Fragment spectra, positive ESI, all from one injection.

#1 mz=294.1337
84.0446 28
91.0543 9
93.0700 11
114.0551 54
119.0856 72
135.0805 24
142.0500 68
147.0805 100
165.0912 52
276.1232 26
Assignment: The ion is C15H20NO5+. Class: Carboxylic acids and derivatives. (p = 1.00). tR 3.7 min.
Peaks:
- 84.0446 = C4H6NO+
- 91.0543 = C7H7+
- 93.0700 = C7H9+
- 114.0551 = C5H8NO2+
- 119.0856 = C9H11+
- 135.0805 = C9H11O+
- 142.0500 = C6H8NO3+
- 147.0805 = C10H11O+
- 165.0912 = C10H13O2+
- 276.1232 = C15H18NO4+

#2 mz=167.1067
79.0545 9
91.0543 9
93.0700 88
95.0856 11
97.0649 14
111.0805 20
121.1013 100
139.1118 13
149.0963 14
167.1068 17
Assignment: The ion is C10H15O2+. (p = 1.00). tR 3.5 min.
Peaks:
- 79.0545 = C6H7+
- 91.0543 = C7H7+
- 93.0700 = C7H9+
- 95.0856 = C7H11+
- 97.0649 = C6H9O+
- 111.0805 = C7H11O+
- 139.1118 = C9H15O+
- 149.0963 = C10H13O+
- 167.1068 = C10H15O2+ precursor

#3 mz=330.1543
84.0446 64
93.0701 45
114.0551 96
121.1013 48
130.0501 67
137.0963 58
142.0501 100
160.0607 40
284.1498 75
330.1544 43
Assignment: Likely formula C15H23NO7 ([M+H]+, ion C15H24NO7+). Class: Carboxylic acids and derivatives. (p = 0.93). tR 3.5 min.
Peaks:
- 84.0446 = C4H6NO+
- 93.0701 = C7H9+
- 114.0551 = C5H8NO2+
- 130.0501 = C5H8NO3+
- 142.0501 = C6H8NO3+
- 160.0607 = C6H10NO4+
- 284.1498 = C14H22NO5+
- 330.1544 = C15H24NO7+ precursor

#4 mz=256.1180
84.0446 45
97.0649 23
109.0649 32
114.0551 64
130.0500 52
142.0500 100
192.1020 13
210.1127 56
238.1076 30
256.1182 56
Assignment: Likely formula C12H17NO5 ([M+H]+, ion C12H18NO5+). Class: Carboxylic acids and derivatives. (p = 0.87). tR 3.4 min.
Peaks:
- 84.0446 = C4H6NO+
- 97.0649 = C6H9O+
- 109.0649 = C7H9O+
- 114.0551 = C5H8NO2+
- 130.0500 = C5H8NO3+
- 142.0500 = C6H8NO3+
- 192.1020 = C11H14NO2+
- 210.1127 = C11H16NO3+
- 238.1076 = C12H16NO4+
- 256.1182 = C12H18NO5+ precursor

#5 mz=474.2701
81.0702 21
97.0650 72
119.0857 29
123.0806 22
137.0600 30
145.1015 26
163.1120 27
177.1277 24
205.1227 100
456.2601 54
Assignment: The ion is C23H40NO9+. Class: Carboxylic acids and derivatives. (p = 0.99). tR 3.6 min.
Peaks:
- 81.0702 = C6H9+
- 97.0650 = C6H9O+
- 119.0857 = C9H11+
- 123.0806 = C8H11O+
- 137.0600 = C8H9O2+
- 145.1015 = C11H13+
- 163.1120 = C11H15O+
- 177.1277 = C12H17O+
- 205.1227 = C13H17O2+
- 456.2601 = C23H38NO8+

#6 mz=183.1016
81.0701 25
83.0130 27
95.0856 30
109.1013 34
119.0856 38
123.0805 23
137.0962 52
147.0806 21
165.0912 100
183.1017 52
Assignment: The ion is C10H15O3+. (p = 1.00). tR 3.1 min.
Peaks:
- 81.0701 = C6H9+
- 83.0130 = C4H3O2+
- 95.0856 = C7H11+
- 109.1013 = C8H13+
- 119.0856 = C9H11+
- 123.0805 = C8H11O+
- 147.0806 = C10H11O+
- 165.0912 = C10H13O2+
- 183.1017 = C10H15O3+ precursor

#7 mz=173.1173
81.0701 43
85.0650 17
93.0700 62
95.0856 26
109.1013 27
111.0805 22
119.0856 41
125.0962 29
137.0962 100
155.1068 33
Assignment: The ion is C9H17O3+. (p = 0.99). tR 3.2 min.
Peaks:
- 81.0701 = C6H9+
- 85.0650 = C5H9O+
- 93.0700 = C7H9+
- 95.0856 = C7H11+
- 109.1013 = C8H13+
- 111.0805 = C7H11O+
- 119.0856 = C9H11+
- 125.0962 = C8H13O+
- 155.1068 = C9H15O2+

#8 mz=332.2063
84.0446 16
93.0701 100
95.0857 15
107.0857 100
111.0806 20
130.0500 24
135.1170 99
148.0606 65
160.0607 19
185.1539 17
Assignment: Likely formula C16H29NO6 ([M+H]+, ion C16H30NO6+). Class: Carboxylic acids and derivatives. (p = 0.94). tR 3.6 min.
Peaks:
- 84.0446 = C4H6NO+
- 93.0701 = C7H9+
- 95.0857 = C7H11+
- 107.0857 = C8H11+
- 111.0806 = C7H11O+
- 130.0500 = C5H8NO3+
- 135.1170 = C10H15+
- 148.0606 = C5H10NO4+
- 160.0607 = C6H10NO4+
- 185.1539 = C11H21O2+

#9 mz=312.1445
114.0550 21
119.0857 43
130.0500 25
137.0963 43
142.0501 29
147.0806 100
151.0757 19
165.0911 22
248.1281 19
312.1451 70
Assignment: The ion is C15H22NO6+. (p = 1.00). tR 3.8 min.
Peaks:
- 114.0550 = C5H8NO2+
- 119.0857 = C9H11+
- 130.0500 = C5H8NO3+
- 142.0501 = C6H8NO3+
- 147.0806 = C10H11O+
- 151.0757 = C9H11O2+
- 165.0911 = C10H13O2+
- 248.1281 = C14H18NO3+
- 312.1451 = C15H22NO6+ precursor

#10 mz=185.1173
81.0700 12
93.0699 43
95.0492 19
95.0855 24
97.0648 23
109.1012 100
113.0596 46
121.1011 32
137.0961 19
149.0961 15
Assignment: Likely formula C10H16O3 ([M+H]+, ion C10H17O3+). (p = 0.86). tR 3.4 min.
Peaks:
- 81.0700 = C6H9+
- 93.0699 = C7H9+
- 95.0492 = C6H7O+
- 95.0855 = C7H11+
- 97.0648 = C6H9O+
- 109.1012 = C8H13+
- 113.0596 = C6H9O2+
- 149.0961 = C10H13O+

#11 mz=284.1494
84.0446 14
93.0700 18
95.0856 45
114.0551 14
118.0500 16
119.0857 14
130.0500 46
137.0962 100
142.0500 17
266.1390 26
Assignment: The ion is C14H22NO5+. Class: Carboxylic acids and derivatives. (p = 1.00). tR 3.4 min.
Peaks:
- 84.0446 = C4H6NO+
- 93.0700 = C7H9+
- 95.0856 = C7H11+
- 114.0551 = C5H8NO2+
- 118.0500 = C4H8NO3+
- 119.0857 = C9H11+
- 130.0500 = C5H8NO3+
- 142.0500 = C6H8NO3+
- 266.1390 = C14H20NO4+

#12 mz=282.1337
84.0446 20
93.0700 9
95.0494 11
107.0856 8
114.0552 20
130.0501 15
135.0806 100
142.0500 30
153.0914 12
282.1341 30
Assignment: The ion is C14H20NO5+. Class: Carboxylic acids and derivatives. (p = 1.00). tR 3.1 min.
Peaks:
- 84.0446 = C4H6NO+
- 93.0700 = C7H9+
- 95.0494 = C6H7O+
- 107.0856 = C8H11+
- 114.0552 = C5H8NO2+
- 130.0501 = C5H8NO3+
- 135.0806 = C9H11O+
- 142.0500 = C6H8NO3+
- 153.0914 = C9H13O2+
- 282.1341 = C14H20NO5+ precursor

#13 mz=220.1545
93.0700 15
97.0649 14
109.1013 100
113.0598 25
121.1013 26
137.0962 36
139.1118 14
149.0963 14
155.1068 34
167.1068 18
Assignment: Likely formula C10H18O4 ([M+NH4]+, ion C10H22NO4+). (p = 0.99). tR 3.5 min.
Peaks:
- 93.0700 = C7H9+
- 97.0649 = C6H9O+
- 109.1013 = C8H13+
- 113.0598 = C6H9O2+
- 139.1118 = C9H15O+
- 149.0963 = C10H13O+
- 155.1068 = C9H15O2+
- 167.1068 = C10H15O2+

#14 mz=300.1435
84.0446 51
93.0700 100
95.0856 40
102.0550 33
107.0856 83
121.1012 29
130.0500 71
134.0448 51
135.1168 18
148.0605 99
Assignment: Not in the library, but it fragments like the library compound (CC(=CCNC(CCC(=O)O)C(=O)O)CCC=C(C)C(=O)O) offset by -14.0157 = -CH2. Ion C14H22NO6+, neutral C14H21NO6. Most simply one CH2 fewer (demethylated form or lower homolog), position undetermined. Treat the relationship as a lead only. tR 3.5 min.
Peaks:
- 84.0446 = C4H6NO+
- 93.0700 = C7H9+
- 95.0856 = C7H11+
- 102.0550 = C4H8NO2+
- 107.0856 = C8H11+
- 130.0500 = C5H8NO3+
- 134.0448 = C4H8NO4+
- 148.0605 = C5H10NO4+

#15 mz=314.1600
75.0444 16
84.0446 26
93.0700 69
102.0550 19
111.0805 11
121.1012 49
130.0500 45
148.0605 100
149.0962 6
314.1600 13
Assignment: Level 2: C15H23NO6 | [M+H]+ | CC(=CCNC(CCC(=O)O)C(=O)O)CCC=C(C)C(=O)O. tR 3.8 min.
Peaks:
- 75.0444 = C3H7O2+
- 84.0446 = C4H6NO+
- 93.0700 = C7H9+
- 102.0550 = C4H8NO2+
- 111.0805 = C7H11O+
- 130.0500 = C5H8NO3+
- 148.0605 = C5H10NO4+ (*NC(CCC(=O)O)C(=O)O)
- 149.0962 = C10H13O+
- 314.1600 = C15H24NO6+ precursor

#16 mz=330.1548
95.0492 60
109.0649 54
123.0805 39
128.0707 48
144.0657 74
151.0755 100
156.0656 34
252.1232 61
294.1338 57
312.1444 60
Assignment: The ion is C15H24NO7+. (p = 1.00). tR 3.7 min.
Peaks:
- 95.0492 = C6H7O+
- 109.0649 = C7H9O+
- 123.0805 = C8H11O+
- 128.0707 = C6H10NO2+
- 144.0657 = C6H10NO3+
- 151.0755 = C9H11O2+
- 156.0656 = C7H10NO3+
- 252.1232 = C13H18NO4+
- 294.1338 = C15H20NO5+
- 312.1444 = C15H22NO6+

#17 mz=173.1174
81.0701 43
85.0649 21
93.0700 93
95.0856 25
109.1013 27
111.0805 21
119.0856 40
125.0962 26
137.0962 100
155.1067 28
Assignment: The ion is C9H17O3+. (p = 0.99). tR 3.1 min.
Peaks:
- 81.0701 = C6H9+
- 85.0649 = C5H9O+
- 93.0700 = C7H9+
- 95.0856 = C7H11+
- 109.1013 = C8H13+
- 111.0805 = C7H11O+
- 119.0856 = C9H11+
- 125.0962 = C8H13O+
- 155.1067 = C9H15O2+

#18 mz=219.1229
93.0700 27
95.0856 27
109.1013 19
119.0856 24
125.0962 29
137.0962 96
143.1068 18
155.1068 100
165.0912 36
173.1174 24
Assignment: Likely formula C10H18O5 ([M+H]+, ion C10H19O5+). (p = 0.99). tR 3.2 min.
Peaks:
- 93.0700 = C7H9+
- 95.0856 = C7H11+
- 109.1013 = C8H13+
- 119.0856 = C9H11+
- 125.0962 = C8H13O+
- 143.1068 = C8H15O2+
- 155.1068 = C9H15O2+
- 165.0912 = C10H13O2+
- 173.1174 = C9H17O3+

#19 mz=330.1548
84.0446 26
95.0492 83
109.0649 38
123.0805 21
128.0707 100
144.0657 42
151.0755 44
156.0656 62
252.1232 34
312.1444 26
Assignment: The ion is C15H24NO7+. (p = 1.00). tR 3.1 min.
Peaks:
- 84.0446 = C4H6NO+
- 95.0492 = C6H7O+
- 109.0649 = C7H9O+
- 123.0805 = C8H11O+
- 128.0707 = C6H10NO2+
- 144.0657 = C6H10NO3+
- 151.0755 = C9H11O2+
- 156.0656 = C7H10NO3+
- 252.1232 = C13H18NO4+
- 312.1444 = C15H22NO6+

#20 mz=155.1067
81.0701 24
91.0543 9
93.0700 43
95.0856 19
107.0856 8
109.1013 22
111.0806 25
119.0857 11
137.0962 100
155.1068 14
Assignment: The ion is C9H15O2+. (p = 1.00) Co-elutes with scan 17, which gives this ion as a fragment: possibly formed in the source. tR 3.1 min.
Peaks:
- 81.0701 = C6H9+
- 91.0543 = C7H7+
- 93.0700 = C7H9+
- 95.0856 = C7H11+
- 107.0856 = C8H11+
- 109.1013 = C8H13+
- 111.0806 = C7H11O+
- 119.0857 = C9H11+
- 155.1068 = C9H15O2+ precursor

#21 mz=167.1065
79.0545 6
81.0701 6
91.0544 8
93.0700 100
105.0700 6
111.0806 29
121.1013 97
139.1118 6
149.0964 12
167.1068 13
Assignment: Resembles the [M+H-H2O]+ spectrum of 3-hydroxy-4,6-nonadienoic acid (CCC=CC=CC(O)CC(=O)O, m/z 153.0910); the precursor differs by +CH2. Ion formula C10H15O2+. Likely change: one more CH2 (methylated form or homolog). The scaffold is a hypothesis. tR 3.6 min.
Peaks:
- 79.0545 = C6H7+
- 81.0701 = C6H9+
- 91.0544 = C7H7+
- 93.0700 = C7H9+
- 105.0700 = C8H9+
- 111.0806 = C7H11O+
- 149.0964 = C10H13O+
- 167.1068 = C10H15O2+ precursor

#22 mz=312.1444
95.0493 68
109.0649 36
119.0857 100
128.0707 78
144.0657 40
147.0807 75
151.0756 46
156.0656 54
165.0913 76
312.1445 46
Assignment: The ion is C15H22NO6+. Class: Carboxylic acids and derivatives. (p = 1.00). tR 3.3 min.
Peaks:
- 95.0493 = C6H7O+
- 109.0649 = C7H9O+
- 119.0857 = C9H11+
- 128.0707 = C6H10NO2+
- 144.0657 = C6H10NO3+
- 147.0807 = C10H11O+
- 151.0756 = C9H11O2+
- 156.0656 = C7H10NO3+
- 165.0913 = C10H13O2+
- 312.1445 = C15H22NO6+ precursor

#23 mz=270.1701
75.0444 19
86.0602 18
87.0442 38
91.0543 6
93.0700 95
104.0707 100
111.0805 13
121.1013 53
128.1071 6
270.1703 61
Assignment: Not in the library, but it fragments like a known compound (CC(=CCNC(CCC(=O)O)C(=O)O)CCC=C(C)C(=O)O) offset by -43.9898 = -CO2. So [M+H]+ of C14H23NO4. Likely change: a carboxyl group missing. The scaffold is a hypothesis. tR 3.7 min.
Peaks:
- 75.0444 = C3H7O2+
- 86.0602 = C4H8NO+
- 91.0543 = C7H7+
- 93.0700 = C7H9+
- 104.0707 = C4H10NO2+
- 111.0805 = C7H11O+
- 270.1703 = C14H24NO4+ precursor

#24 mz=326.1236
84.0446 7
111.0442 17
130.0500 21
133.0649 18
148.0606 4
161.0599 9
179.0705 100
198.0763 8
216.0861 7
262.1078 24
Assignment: Likely formula C15H19NO7 ([M+H]+, ion C15H20NO7+). Class: Carboxylic acids and derivatives. (p = 0.83). tR 3.0 min.
Peaks:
- 84.0446 = C4H6NO+
- 111.0442 = C6H7O2+
- 130.0500 = C5H8NO3+
- 133.0649 = C9H9O+
- 148.0606 = C5H10NO4+
- 161.0599 = C10H9O2+
- 179.0705 = C10H11O3+
- 198.0763 = C9H12NO4+
- 216.0861 = C9H14NO5+
- 262.1078 = C14H16NO4+

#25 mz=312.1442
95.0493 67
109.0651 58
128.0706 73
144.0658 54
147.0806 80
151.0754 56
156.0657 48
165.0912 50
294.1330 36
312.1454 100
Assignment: The ion is C15H22NO6+. Class: Carboxylic acids and derivatives. (p = 1.00). tR 3.2 min.
Peaks:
- 95.0493 = C6H7O+
- 109.0651 = C7H9O+
- 128.0706 = C6H10NO2+
- 144.0658 = C6H10NO3+
- 147.0806 = C10H11O+
- 151.0754 = C9H11O2+
- 156.0657 = C7H10NO3+
- 165.0912 = C10H13O2+
- 294.1330 = C15H20NO5+
- 312.1454 = C15H22NO6+ precursor

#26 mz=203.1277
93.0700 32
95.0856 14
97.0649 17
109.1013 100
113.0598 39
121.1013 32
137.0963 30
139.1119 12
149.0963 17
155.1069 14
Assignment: The ion is C10H19O4+. (p = 1.00). tR 3.5 min.
Peaks:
- 93.0700 = C7H9+
- 95.0856 = C7H11+
- 97.0649 = C6H9O+
- 109.1013 = C8H13+
- 113.0598 = C6H9O2+
- 139.1119 = C9H15O+
- 149.0963 = C10H13O+
- 155.1069 = C9H15O2+

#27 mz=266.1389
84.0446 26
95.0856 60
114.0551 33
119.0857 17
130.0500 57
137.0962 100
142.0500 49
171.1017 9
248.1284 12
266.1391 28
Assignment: The ion is C14H20NO4+. Class: Carboxylic acids and derivatives. (p = 1.00). tR 3.4 min.
Peaks:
- 84.0446 = C4H6NO+
- 95.0856 = C7H11+
- 114.0551 = C5H8NO2+
- 119.0857 = C9H11+
- 130.0500 = C5H8NO3+
- 142.0500 = C6H8NO3+
- 171.1017 = C9H15O3+
- 248.1284 = C14H18NO3+
- 266.1391 = C14H20NO4+ precursor

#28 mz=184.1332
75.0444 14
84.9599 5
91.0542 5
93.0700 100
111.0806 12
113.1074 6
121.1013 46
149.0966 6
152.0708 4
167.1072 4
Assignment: The ion is C10H18NO2+. (p = 1.00). tR 3.3 min.
Peaks:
- 75.0444 = C3H7O2+
- 91.0542 = C7H7+
- 93.0700 = C7H9+
- 111.0806 = C7H11O+
- 149.0966 = C10H13O+
- 167.1072 = C10H15O2+

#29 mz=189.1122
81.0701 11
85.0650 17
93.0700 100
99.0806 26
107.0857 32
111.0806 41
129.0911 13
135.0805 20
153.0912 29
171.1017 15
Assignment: The ion is C9H17O4+. (p = 0.99). tR 3.3 min.
Peaks:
- 81.0701 = C6H9+
- 85.0650 = C5H9O+
- 93.0700 = C7H9+
- 99.0806 = C6H11O+
- 107.0857 = C8H11+
- 111.0806 = C7H11O+
- 129.0911 = C7H13O2+
- 135.0805 = C9H11O+
- 153.0912 = C9H13O2+
- 171.1017 = C9H15O3+

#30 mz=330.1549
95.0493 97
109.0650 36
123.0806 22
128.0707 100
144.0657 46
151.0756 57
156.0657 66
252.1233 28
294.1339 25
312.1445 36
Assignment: The ion is C15H24NO7+. (p = 1.00). tR 3.2 min.
Peaks:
- 95.0493 = C6H7O+
- 109.0650 = C7H9O+
- 123.0806 = C8H11O+
- 128.0707 = C6H10NO2+
- 144.0657 = C6H10NO3+
- 151.0756 = C9H11O2+
- 156.0657 = C7H10NO3+
- 252.1233 = C13H18NO4+
- 294.1339 = C15H20NO5+
- 312.1445 = C15H22NO6+

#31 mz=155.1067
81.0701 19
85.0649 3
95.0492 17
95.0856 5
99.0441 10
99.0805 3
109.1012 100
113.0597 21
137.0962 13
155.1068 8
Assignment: The ion is C9H15O2+. (p = 1.00). tR 3.4 min.
Peaks:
- 81.0701 = C6H9+
- 95.0492 = C6H7O+
- 95.0856 = C7H11+
- 99.0441 = C5H7O2+
- 109.1012 = C8H13+
- 113.0597 = C6H9O2+
- 155.1068 = C9H15O2+ precursor

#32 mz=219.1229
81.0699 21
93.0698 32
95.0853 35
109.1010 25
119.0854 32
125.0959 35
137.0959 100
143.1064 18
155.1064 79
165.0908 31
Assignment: Likely formula C10H18O5 ([M+H]+, ion C10H19O5+). (p = 0.99). tR 3.1 min.
Peaks:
- 81.0699 = C6H9+
- 93.0698 = C7H9+
- 95.0853 = C7H11+
- 109.1010 = C8H13+
- 119.0854 = C9H11+
- 125.0959 = C8H13O+
- 143.1064 = C8H15O2+
- 155.1064 = C9H15O2+
- 165.0908 = C10H13O2+

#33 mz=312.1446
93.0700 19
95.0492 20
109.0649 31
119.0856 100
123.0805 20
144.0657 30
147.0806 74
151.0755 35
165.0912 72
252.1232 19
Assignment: The ion is C15H22NO6+. Class: Carboxylic acids and derivatives. (p = 1.00). tR 3.7 min.
Peaks:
- 93.0700 = C7H9+
- 95.0492 = C6H7O+
- 109.0649 = C7H9O+
- 119.0856 = C9H11+
- 123.0805 = C8H11O+
- 144.0657 = C6H10NO3+
- 147.0806 = C10H11O+
- 151.0755 = C9H11O2+
- 165.0912 = C10H13O2+
- 252.1232 = C13H18NO4+

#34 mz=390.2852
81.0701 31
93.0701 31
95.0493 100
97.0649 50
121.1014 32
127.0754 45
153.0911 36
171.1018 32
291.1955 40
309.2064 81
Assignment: The ion is C20H40NO6+. (p = 0.98). tR 3.8 min.
Peaks:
- 81.0701 = C6H9+
- 93.0701 = C7H9+
- 95.0493 = C6H7O+
- 97.0649 = C6H9O+
- 127.0754 = C7H11O2+
- 153.0911 = C9H13O2+
- 171.1018 = C9H15O3+
- 291.1955 = C18H27O3+
- 309.2064 = C18H29O4+

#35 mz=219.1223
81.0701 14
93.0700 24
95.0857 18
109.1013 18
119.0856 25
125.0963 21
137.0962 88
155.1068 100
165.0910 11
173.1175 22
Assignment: Likely formula C10H18O5 ([M+H]+, ion C10H19O5+). (p = 0.99). tR 3.6 min.
Peaks:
- 81.0701 = C6H9+
- 93.0700 = C7H9+
- 95.0857 = C7H11+
- 109.1013 = C8H13+
- 119.0856 = C9H11+
- 125.0963 = C8H13O+
- 155.1068 = C9H15O2+
- 165.0910 = C10H13O2+
- 173.1175 = C9H17O3+

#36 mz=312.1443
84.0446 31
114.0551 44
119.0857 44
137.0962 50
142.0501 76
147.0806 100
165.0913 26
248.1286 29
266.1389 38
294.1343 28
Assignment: The ion is C15H22NO6+. (p = 1.00). tR 3.1 min.
Peaks:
- 84.0446 = C4H6NO+
- 114.0551 = C5H8NO2+
- 119.0857 = C9H11+
- 142.0501 = C6H8NO3+
- 147.0806 = C10H11O+
- 165.0913 = C10H13O2+
- 248.1286 = C14H18NO3+
- 266.1389 = C14H20NO4+
- 294.1343 = C15H20NO5+

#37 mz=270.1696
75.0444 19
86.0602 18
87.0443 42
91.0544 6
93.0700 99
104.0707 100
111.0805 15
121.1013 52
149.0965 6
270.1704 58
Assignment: Level 3: related to the [M+H]+ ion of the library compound, CC(=CCNC(CCC(=O)O)C(=O)O)CCC=C(C)C(=O)O, with -CO2 (-43.9898 Da). Formula C14H23NO4, [M+H]+. Most simply a carboxyl group missing, position undetermined. The formula is firmer than the structure. tR 3.6 min.
Peaks:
- 75.0444 = C3H7O2+
- 86.0602 = C4H8NO+
- 91.0544 = C7H7+
- 93.0700 = C7H9+
- 104.0707 = C4H10NO2+
- 111.0805 = C7H11O+
- 149.0965 = C10H13O+
- 270.1704 = C14H24NO4+ precursor

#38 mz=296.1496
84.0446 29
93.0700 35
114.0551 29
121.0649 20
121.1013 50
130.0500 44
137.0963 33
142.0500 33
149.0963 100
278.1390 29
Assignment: The ion is C15H22NO5+. (p = 1.00). tR 3.7 min.
Peaks:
- 84.0446 = C4H6NO+
- 93.0700 = C7H9+
- 114.0551 = C5H8NO2+
- 121.0649 = C8H9O+
- 130.0500 = C5H8NO3+
- 142.0500 = C6H8NO3+
- 149.0963 = C10H13O+
- 278.1390 = C15H20NO4+

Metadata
Acquired on: Q Exactive
Method: Q Exactive
Material: 7'-COOH-L-NGG
Run type: standard
Study: 220420 PcuspJA EnvMetabOrbi
Accession: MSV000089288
